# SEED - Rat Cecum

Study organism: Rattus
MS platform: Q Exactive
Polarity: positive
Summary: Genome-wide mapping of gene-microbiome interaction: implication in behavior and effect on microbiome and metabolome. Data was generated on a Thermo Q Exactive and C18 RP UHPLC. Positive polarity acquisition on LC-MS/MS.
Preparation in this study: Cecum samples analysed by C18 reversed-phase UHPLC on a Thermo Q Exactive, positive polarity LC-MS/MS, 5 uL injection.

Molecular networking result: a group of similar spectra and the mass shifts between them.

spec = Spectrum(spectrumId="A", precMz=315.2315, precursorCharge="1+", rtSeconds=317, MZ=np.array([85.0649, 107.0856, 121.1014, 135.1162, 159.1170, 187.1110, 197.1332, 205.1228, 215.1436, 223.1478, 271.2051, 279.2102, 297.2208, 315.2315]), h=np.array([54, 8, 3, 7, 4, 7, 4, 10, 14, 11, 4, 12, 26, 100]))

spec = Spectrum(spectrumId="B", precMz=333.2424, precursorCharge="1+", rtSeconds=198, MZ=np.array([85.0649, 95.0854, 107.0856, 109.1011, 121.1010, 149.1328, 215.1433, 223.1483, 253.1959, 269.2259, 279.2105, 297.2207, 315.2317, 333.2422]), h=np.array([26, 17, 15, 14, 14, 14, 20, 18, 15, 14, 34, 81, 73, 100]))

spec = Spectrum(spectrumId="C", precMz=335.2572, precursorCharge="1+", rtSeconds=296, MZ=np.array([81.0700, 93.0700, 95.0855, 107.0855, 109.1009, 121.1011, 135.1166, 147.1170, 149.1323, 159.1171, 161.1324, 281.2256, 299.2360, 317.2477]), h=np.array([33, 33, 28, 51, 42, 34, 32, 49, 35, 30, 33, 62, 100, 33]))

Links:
C = B +H2 (2.0149)
B = A +H2O (18.0109)

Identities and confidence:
B: Peaks explained: 315.2317 C21H31O2+, 297.2207 C21H29O+, 279.2105 C21H27+. C21H32O3, [M+H]+: Alfaxalone or an isomer (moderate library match). CC(=O)C1CCC2C3CCC4CC(O)CCC4(C)C3C(=O)CC12C. Class: Lipids and lipid-like molecules / Steroids and steroid derivatives.
C: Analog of Alfaxalone (CC(=O)C1CCC2C3CCC4CC(O)CCC4(C)C3C(=O)CC12C); mass difference +2.0157, +H2. (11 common, 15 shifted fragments) Ion C21H35O3+, neutral C21H34O3. The formula is firmer than the structure.
A: Composition C21H31O2+; not identified further. Class: Steroids and steroid derivatives.
